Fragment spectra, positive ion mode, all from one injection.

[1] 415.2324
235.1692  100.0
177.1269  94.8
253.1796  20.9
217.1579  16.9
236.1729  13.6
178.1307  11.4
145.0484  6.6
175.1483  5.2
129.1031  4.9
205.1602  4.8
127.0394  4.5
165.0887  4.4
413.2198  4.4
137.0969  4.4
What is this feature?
C21H35O8+; most likely C21H34O8 as [M+H]+. No structure assigned. Observed at 3.7 min.
Peak formulas, by exact mass: 127.0394: C6H7O3+; 137.0969: C9H13O+; 145.0484: C6H9O4+; 175.1483: C13H19+; 177.1269: C12H17O+; 217.1579: C15H21O+; 235.1692: C15H23O2+; 253.1796: C15H25O3+

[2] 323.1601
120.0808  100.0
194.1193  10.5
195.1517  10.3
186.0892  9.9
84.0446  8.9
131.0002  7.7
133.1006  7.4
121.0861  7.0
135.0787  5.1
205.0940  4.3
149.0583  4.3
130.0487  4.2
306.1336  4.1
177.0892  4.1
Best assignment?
C16H23N2O5+; most likely C16H22N2O5 as [M+H]+. No structure assigned. Class: Carboxylic acids and derivatives. Observed at 3.9 min.
Possible structures for C16H22N2O5 [M+H]+ (probability): 21% CCOC(=O)C(Cc1ccccc1)NC(=O)CCC(N)C(=O)O (in silico); 79% something else
Peak formulas, by exact mass: 84.0446: C4H6NO+; 120.0808: C8H10N+; 130.0487: C5H8NO3+; 133.1006: C10H13+; 306.1336: C16H20NO5+

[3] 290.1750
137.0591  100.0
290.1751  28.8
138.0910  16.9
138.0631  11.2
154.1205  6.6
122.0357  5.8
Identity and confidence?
The ion is C17H24NO3+. Observed at 5.2 min.
Peak formulas, by exact mass: 137.0591: C8H9O2+; 138.0910: C8H12NO+; 290.1751: precursor

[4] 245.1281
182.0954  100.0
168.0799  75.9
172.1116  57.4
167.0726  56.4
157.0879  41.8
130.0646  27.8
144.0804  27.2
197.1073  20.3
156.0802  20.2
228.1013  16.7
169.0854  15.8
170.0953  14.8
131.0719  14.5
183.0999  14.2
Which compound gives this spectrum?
C14H17N2O2+; most likely C14H16N2O2 as [M+H]+. No structure assigned. Observed at 3.3 min.
Possible structures for C14H16N2O2 [M+H]+ (probability): 19% CC1(C)NC(C(=O)O)Cc2c1[nH]c1ccccc21; 18% CCC1NC(C(=O)O)Cc2c1[nH]c1ccccc21; 63% something else
Peak formulas, by exact mass: 130.0646: C9H8N+; 131.0719: C9H9N+•; 144.0804: C10H10N+; 156.0802: C11H10N+; 157.0879: C11H11N+•; 167.0726: C12H9N+•; 168.0799: C12H10N+; 170.0953: C12H12N+; 172.1116: C12H14N+; 182.0954: C13H12N+; 197.1073: C13H13N2+; 228.1013: C14H14NO2+

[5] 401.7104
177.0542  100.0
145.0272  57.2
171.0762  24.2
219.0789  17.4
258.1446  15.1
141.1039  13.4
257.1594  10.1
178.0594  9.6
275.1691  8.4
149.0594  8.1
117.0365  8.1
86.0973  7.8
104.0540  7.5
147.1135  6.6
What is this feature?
Not annotated. Observed at 3.0 min.

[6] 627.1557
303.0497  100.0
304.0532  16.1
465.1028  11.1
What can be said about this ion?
Quercetin 3-O-sophoroside, O=c1c(OC2OC(CO)C(O)C(O)C2OC2OC(CO)C(O)C(O)C2O)c(-c2ccc(O)c(O)c2)oc2cc(O)cc(O)c12 or a close isomer (C27H30O17, [M+H]+). Class: Flavonoids. Observed at 3.5 min.
Possible structures for C27H30O17 [M+H]+ (probability): 24% q-Gal-glu, O=c1c(OC2OC(CO)C(O)C(O)C2O)c(-c2ccc(O)c(O)c2)oc2cc(OC3OC(CO)C(O)C(O)C3O)cc(O)c12; 7% Quercetin 3-gentiobioside, O=c1c(OC2OC(COC3OC(CO)C(O)C(O)C3O)C(O)C(O)C2O)c(-c2ccc(O)c(O)c2)oc2cc(O)cc(O)c12; 7% Quercetin 3-O-sophoroside, O=c1c(OC2OC(CO)C(O)C(O)C2OC2OC(CO)C(O)C(O)C2O)c(-c2ccc(O)c(O)c2)oc2cc(O)cc(O)c12; 4% Quercetin-3,4'-O-di-beta-glucoside, O=c1c(OC2OC(CO)C(O)C(O)C2O)c(-c2ccc(OC3OC(CO)C(O)C(O)C3O)c(O)c2)oc2cc(O)cc(O)c12; 4% Quercetin 3-beta-laminaribioside, O=c1c(OC2OC(CO)C(O)C(OC3OC(CO)C(O)C(O)C3O)C2O)c(-c2ccc(O)c(O)c2)oc2cc(O)cc(O)c12; 54% something else
Peak formulas, by exact mass: 303.0497: C15H11O7+; 465.1028: C21H21O12+

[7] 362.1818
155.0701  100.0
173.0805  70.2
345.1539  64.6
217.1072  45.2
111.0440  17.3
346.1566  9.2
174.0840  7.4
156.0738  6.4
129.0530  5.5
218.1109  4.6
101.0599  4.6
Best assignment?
The ion is C16H28NO8+. Class: Carboxylic acids and derivatives. Observed at 5.1 min.
Peak formulas, by exact mass: 101.0599: C5H9O2+; 111.0440: C6H7O2+; 155.0701: C8H11O3+; 173.0805: C8H13O4+; 217.1072: C10H17O5+; 345.1539: C16H25O8+

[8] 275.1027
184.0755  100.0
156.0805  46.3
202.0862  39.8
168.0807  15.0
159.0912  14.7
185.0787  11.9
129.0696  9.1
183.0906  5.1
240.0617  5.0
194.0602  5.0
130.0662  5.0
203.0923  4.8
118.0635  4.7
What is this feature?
Level 4: C14H14N2O4 | [M+H]+. Observed at 3.1 min.
Peak formulas, by exact mass: 129.0696: C10H9+; 156.0805: C11H10N+; 159.0912: C10H11N2+; 168.0807: C12H10N+; 183.0906: C12H11N2+; 184.0755: C12H10NO+; 194.0602: C13H8NO+; 202.0862: C12H12NO2+

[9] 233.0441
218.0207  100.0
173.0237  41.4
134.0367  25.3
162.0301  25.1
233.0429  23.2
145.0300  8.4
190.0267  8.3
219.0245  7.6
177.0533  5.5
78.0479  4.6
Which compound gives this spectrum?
C12H9O5+; most likely C12H8O5 as [M+H]+. No structure assigned. Class: Coumarins and derivatives. Observed at 4.4 min.
Possible structures for C12H8O5 [M+H]+ (probability): 5% 8-Hydroxybergapten, COc1c2ccoc2c(O)c2oc(=O)ccc12; 5% 5-Hydroxyxanthotoxin, COc1c2occc2c(O)c2ccc(=O)oc12; 3% 6-hydroxy-5-methoxyfuro[2,3-h]chromen-2-one, COc1c(O)c2occc2c2oc(=O)ccc12 (in silico); 87% something else
Peak formulas, by exact mass: 134.0367: C8H6O2+•; 162.0301: C9H6O3+•; 218.0207: C11H6O5+•; 233.0429: precursor

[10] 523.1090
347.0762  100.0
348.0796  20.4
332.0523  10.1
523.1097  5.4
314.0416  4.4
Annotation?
C23H23O14+; most likely C23H22O14 as [M+H]+. No structure assigned. Class: Flavonoids. Observed at 4.2 min.
Possible structures for C23H22O14 [M+H]+ (probability): 10% Spinatoside, COc1c(O)cc2oc(-c3ccc(OC4OC(C(=O)O)C(O)C(O)C4O)c(O)c3)c(OC)c(=O)c2c1O; 4% COc1c(O)cc2oc(-c3ccc(O)c(OC4OC(C(=O)O)C(O)C(O)C4O)c3)c(OC)c(=O)c2c1O; 86% something else
Peak formulas, by exact mass: 332.0523: C16H12O8+•; 347.0762: C17H15O8+; 523.1097: precursor

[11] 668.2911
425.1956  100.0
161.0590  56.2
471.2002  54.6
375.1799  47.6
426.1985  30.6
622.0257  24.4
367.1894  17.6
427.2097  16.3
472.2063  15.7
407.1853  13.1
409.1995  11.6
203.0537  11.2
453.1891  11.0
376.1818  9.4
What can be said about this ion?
C32H46NO14+; most likely C32H42O14 as [M+NH4]+. No structure assigned. Observed at 3.7 min.
Possible structures for C32H42O14 [M+NH4]+ (probability): 47% CC1(C)OC2CC(=O)OCC23C1CC(=O)C1(C)C3CCC(C)(C(OC2OC(CO)C(O)C(O)C2O)c2ccoc2)C12OC2C(=O)O; 8% Ichangin 4-glucoside, CC(C)(O)C1CC(=O)C2(C)C(CCC3(C)C(c4ccoc4)OC(=O)C4OC432)C12COC(=O)CC2OC1OC(CO)C(O)C(O)C1O; 45% something else
Peak formulas, by exact mass: 161.0590: C10H9O2+; 367.1894: C23H27O4+; 375.1799: C21H27O6+; 409.1995: C25H29O5+; 425.1956: C25H29O6+; 427.2097: C25H31O6+; 471.2002: C26H31O8+

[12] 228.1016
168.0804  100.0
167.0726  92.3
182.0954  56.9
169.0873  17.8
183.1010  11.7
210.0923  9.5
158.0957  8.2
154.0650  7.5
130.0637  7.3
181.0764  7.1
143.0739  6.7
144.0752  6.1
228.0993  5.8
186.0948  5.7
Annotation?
C14H14NO2+; most likely C14H13NO2 as [M+H]+. No structure assigned. Observed at 3.3 min.
Possible structures for C14H13NO2 [M+H]+ (probability): 19% 2-(3,4-dihydro-2H-carbazol-2-yl)acetic acid, O=C(O)CC1C=C2N=c3ccccc3=C2CC1; 81% something else
Peak formulas, by exact mass: 154.0650: C11H8N+; 158.0957: C11H12N+; 167.0726: C12H9N+•; 168.0804: C12H10N+; 182.0954: C13H12N+; 228.0993: precursor

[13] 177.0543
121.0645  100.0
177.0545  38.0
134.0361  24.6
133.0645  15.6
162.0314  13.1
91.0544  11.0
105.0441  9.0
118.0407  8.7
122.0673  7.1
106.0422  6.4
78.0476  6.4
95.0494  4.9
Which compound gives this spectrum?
[M+H]+, C10H8O3, COc1ccc2ccc(=O)oc2c1, herniarin [level 2]. Class: Phenylpropanoids and polyketides > Coumarins and derivatives. Observed at 4.5 min.
Peak formulas, by exact mass: 91.0544: C7H7+; 95.0494: C6H7O+; 121.0645: C8H9O+; 133.0645: C9H9O+; 134.0361: C8H6O2+•; 162.0314: C9H6O3+•; 177.0545: precursor

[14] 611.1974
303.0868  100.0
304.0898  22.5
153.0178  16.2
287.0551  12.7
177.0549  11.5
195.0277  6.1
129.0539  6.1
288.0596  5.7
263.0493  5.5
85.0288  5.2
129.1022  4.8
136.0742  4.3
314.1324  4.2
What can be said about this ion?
Neohesperidin, COc1ccc(C2CC(=O)c3c(O)cc(OC4OC(CO)C(O)C(O)C4OC4OC(C)C(O)C(O)C4O)cc3O2)cc1O or a close isomer (C28H34O15, [M+H]+). Observed at 3.7 min.
Possible structures for C28H34O15 [M+H]+ (probability): 30% Hesperidin, COc1ccc(C2CC(=O)c3c(O)cc(OC4OC(COC5OC(C)C(O)C(O)C5O)C(O)C(O)C4O)cc3O2)cc1O; 15% Neohesperidin, COc1ccc(C2CC(=O)c3c(O)cc(OC4OC(CO)C(O)C(O)C4OC4OC(C)C(O)C(O)C4O)cc3O2)cc1O; 55% something else
Peak formulas, by exact mass: 85.0288: C4H5O2+; 129.0539: C6H9O3+; 153.0178: C7H5O4+; 177.0549: C10H9O3+; 195.0277: C9H7O5+; 287.0551: C15H11O6+; 303.0868: C16H15O6+

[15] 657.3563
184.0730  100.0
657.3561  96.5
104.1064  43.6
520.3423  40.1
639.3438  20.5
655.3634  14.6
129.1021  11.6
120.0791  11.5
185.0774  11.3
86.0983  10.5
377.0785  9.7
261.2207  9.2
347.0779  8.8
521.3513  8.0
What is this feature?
Formula only (level 4): C37H45FN6O4, [M+H]+. Observed at 4.9 min.
Peak formulas, by exact mass: 104.1064: C5H14NO+; 129.1021: C6H13N2O+; 184.0730: C4H11FN3O4+; 261.2207: C18H29O+; 347.0779: C18H11N4O4+; 377.0785: C18H10FN6O3+; 639.3438: C37H44FN6O3+; 657.3561: precursor

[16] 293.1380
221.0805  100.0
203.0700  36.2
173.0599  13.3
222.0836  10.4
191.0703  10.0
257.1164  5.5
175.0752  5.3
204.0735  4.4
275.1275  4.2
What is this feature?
The ion is C16H21O5+. Class: Benzopyrans. Observed at 4.6 min.
Possible structures for C16H20O5 [M+H]+ (probability): 15% Coriandrone B, COc1cc2c(c3c1CC(O)C(C)(C)O3)C(=O)OC(C)C2; 7% C=C(C)C(O)Cc1c(OC)cc2c(c1O)C(=O)OC(C)C2; 5% COc1cc2c(c(O)c1CC1OC1(C)C)C(=O)OC(C)C2 (in silico); 5% Coriandrone A, COc1cc2c(c3c1CC(C(C)(C)O)O3)C(=O)OC(C)C2; 68% something else
Peak formulas, by exact mass: 173.0599: C11H9O2+; 175.0752: C11H11O2+; 191.0703: C11H11O3+; 203.0700: C12H11O3+; 221.0805: C12H13O4+; 257.1164: C16H17O3+; 275.1275: C16H19O4+

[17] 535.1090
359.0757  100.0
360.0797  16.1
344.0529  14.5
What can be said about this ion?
C24H23O14+; most likely C24H22O14 as [M+H]+. No structure assigned. Observed at 4.7 min.
Possible structures for C24H22O14 [M+H]+ (probability): 13% COc1cc(-c2oc3cc4c(c(O)c3c(=O)c2OC)OCO4)ccc1OC1OC(C(=O)O)C(O)C(O)C1O; 87% something else
Peak formulas, by exact mass: 344.0529: C17H12O8+•; 359.0757: C18H15O8+

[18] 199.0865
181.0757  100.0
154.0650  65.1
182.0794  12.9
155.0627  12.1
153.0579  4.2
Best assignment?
C12H11N2O+; most likely C12H10N2O as [M+H]+. No structure assigned. Observed at 3.0 min.
Possible structures for C12H10N2O [M+H]+ (probability): 19% OCc1nccc2c1[nH]c1ccccc12; 12% 9H-pyrido[3,4-b]indol-3-ylmethanol, OCc1cc2c(cn1)[nH]c1ccccc12; 69% something else
Peak formulas, by exact mass: 154.0650: C11H8N+; 181.0757: C12H9N2+

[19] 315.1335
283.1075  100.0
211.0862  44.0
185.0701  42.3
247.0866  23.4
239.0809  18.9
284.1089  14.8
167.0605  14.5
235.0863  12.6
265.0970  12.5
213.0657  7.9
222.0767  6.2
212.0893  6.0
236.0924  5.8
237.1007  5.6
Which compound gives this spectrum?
C17H19N2O4+; most likely C17H18N2O4 as [M+H]+. No structure assigned. Observed at 3.7 min.
Possible structures for C17H18N2O4 [M+H]+ (probability): 18% COC(CC(=O)c1nccc2c1[nH]c1ccccc12)C(O)CO (in silico); 82% something else
Peak formulas, by exact mass: 167.0605: C11H7N2+; 185.0701: C11H9N2O+; 211.0862: C13H11N2O+; 213.0657: C12H9N2O2+; 222.0767: C11H12NO4+; 235.0863: C15H11N2O+; 239.0809: C14H11N2O2+; 247.0866: C16H11N2O+; 265.0970: C16H13N2O2+; 283.1075: C16H15N2O3+

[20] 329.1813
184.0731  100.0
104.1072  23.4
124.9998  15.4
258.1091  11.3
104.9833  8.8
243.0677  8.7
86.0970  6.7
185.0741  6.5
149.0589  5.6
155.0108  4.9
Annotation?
Unassigned. Observed at 4.8 min.

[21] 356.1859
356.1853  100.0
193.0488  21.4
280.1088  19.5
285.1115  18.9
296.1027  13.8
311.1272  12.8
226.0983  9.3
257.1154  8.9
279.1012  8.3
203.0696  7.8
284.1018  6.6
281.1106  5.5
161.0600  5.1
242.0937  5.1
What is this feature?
The ion is C21H26NO4+. Observed at 3.4 min.
Peak formulas, by exact mass: 161.0600: C10H9O2+; 193.0488: C10H9O4+; 203.0696: C12H11O3+; 226.0983: C15H14O2+•; 242.0937: C15H14O3+•; 279.1012: C18H15O3+; 280.1088: C18H16O3+•; 285.1115: C17H17O4+; 311.1272: C19H19O4+; 356.1853: precursor

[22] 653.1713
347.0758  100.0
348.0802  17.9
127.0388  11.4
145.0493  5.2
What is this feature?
The ion is C29H33O17+. Observed at 4.2 min.
Peak formulas, by exact mass: 127.0388: C6H7O3+; 145.0493: C6H9O4+; 347.0758: C17H15O8+

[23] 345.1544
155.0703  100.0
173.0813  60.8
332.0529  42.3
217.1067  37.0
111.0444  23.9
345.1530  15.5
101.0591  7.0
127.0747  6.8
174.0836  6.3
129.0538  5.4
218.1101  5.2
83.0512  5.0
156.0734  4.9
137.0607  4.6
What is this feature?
The ion is C16H25O8+. Observed at 5.1 min.
Peak formulas, by exact mass: 101.0591: C5H9O2+; 111.0444: C6H7O2+; 127.0747: C7H11O2+; 129.0538: C6H9O3+; 155.0703: C8H11O3+; 173.0813: C8H13O4+; 217.1067: C10H17O5+; 345.1530: precursor

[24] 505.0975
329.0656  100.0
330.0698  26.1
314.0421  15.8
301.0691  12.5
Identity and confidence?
C23H21O13+; most likely C23H20O13 as [M+H]+. No structure assigned. Observed at 4.7 min.
Peak formulas, by exact mass: 314.0421: C16H10O7+•; 329.0656: C17H13O7+

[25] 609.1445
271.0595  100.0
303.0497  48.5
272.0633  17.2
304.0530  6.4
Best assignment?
The ion is C27H29O16+. Class: Flavonoids. Observed at 3.7 min.
Peak formulas, by exact mass: 271.0595: C15H11O5+; 303.0497: C15H11O7+

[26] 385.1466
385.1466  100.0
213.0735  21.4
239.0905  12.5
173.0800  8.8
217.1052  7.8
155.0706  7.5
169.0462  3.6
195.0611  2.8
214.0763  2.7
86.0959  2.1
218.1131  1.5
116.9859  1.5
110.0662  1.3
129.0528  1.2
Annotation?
C16H26NaO9+; most likely C16H26O9 as [M+Na]+. No structure assigned. Class: Carboxylic acids and derivatives. Observed at 4.3 min.
Possible structures for C16H26O9 [M+Na]+ (probability): 19% O=C(O)CCCCC(=O)OCCOC(=O)CCCCC(=O)OCCO (in silico); 81% something else
Peak formulas, by exact mass: 129.0528: C4H10NaO3+; 155.0706: C8H11O3+; 169.0462: C6H10NaO4+; 173.0800: C8H13O4+; 213.0735: C8H14NaO5+; 217.1052: C8H18NaO5+; 239.0905: C12H15O5+; 385.1466: precursor

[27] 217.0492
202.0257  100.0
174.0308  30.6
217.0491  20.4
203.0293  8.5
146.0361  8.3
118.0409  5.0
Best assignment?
[M+H]+, C12H8O4, COc1c2ccoc2cc2oc(=O)ccc12, Bergapten [level 2] The isomer Isobergaptene (COc1cc2occc2c2oc(=O)ccc12) fits about as well. Observed at 5.2 min.
Peak formulas, by exact mass: 174.0308: C10H6O3+•; 202.0257: C11H6O4+•; 217.0491: precursor

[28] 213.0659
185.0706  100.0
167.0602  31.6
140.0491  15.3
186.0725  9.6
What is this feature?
C12H9N2O2+; most likely C12H8N2O2 as [M+H]+. No structure assigned. Observed at 2.9 min.
Possible structures for C12H8N2O2 [M+H]+ (probability): 24% 9H-pyrido[3,4-b]indole-3-carboxylic acid, O=C(O)c1cc2c(cn1)[nH]c1ccccc12; 5% 1,6-Phenazinediol, O=c1cccc2[nH]c3c(O)cccc3nc1-2; 71% something else
Peak formulas, by exact mass: 140.0491: C10H6N+; 167.0602: C11H7N2+; 185.0706: C11H9N2O+

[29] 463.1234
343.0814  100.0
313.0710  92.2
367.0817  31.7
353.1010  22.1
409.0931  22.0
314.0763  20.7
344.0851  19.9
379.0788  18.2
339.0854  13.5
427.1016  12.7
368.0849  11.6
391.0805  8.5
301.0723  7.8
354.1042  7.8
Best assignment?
The ion is C22H23O11+. Class: Flavonoids. Observed at 3.9 min.
Peak formulas, by exact mass: 313.0710: C17H13O6+; 339.0854: C19H15O6+; 343.0814: C18H15O7+; 353.1010: C20H17O6+; 367.0817: C20H15O7+; 391.0805: C22H15O7+; 427.1016: C22H19O9+

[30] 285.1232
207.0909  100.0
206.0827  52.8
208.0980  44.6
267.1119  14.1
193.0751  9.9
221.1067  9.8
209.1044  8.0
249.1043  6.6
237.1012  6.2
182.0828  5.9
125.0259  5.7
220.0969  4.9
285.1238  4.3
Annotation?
C16H17N2O3+; most likely C16H16N2O3 as [M+H]+. No structure assigned. Observed at 3.0 min.
Possible structures for C16H16N2O3 [M+H]+ (probability): 49% 5-(9H-pyrido[3,4-b]indol-1-yl)pent-4-ene-1,2,3-triol, OCC(O)C(O)C=Cc1nccc2c1[nH]c1ccccc12; 7% Fusarindole D, O=C(CCC(O)CO)c1nccc2c1[nH]c1ccccc12; 5% Fusarindole E, O=C(c1nccc2c1[nH]c1ccccc12)C(O)CCCO; 4% 4-benzo[g]quinoxalin-3-ylbutane-1,1,2-triol, OC(O)C(O)CCc1cnc2cc3ccccc3cc2n1; 35% something else
Peak formulas, by exact mass: 193.0751: C13H9N2+; 206.0827: C14H10N2+•; 207.0909: C14H11N2+; 220.0969: C12H14NO3+; 221.1067: C15H13N2+; 237.1012: C15H13N2O+; 267.1119: C16H15N2O2+; 285.1238: precursor

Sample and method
Source given for the study: food metagenome
Acquired on: maXis
Study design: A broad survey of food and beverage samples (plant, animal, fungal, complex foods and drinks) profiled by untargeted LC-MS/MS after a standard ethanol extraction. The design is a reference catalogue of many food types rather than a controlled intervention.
Run details: setting: solid material, frozen; material: Salsa_NFS; food category: food_source_plant; extract: ethanol-water (19:1); method: C18 reverse phase UHPLC, ESI positive, Bruker maXis impact HD
Title: GFOP - Food - Beverage - Data set 1
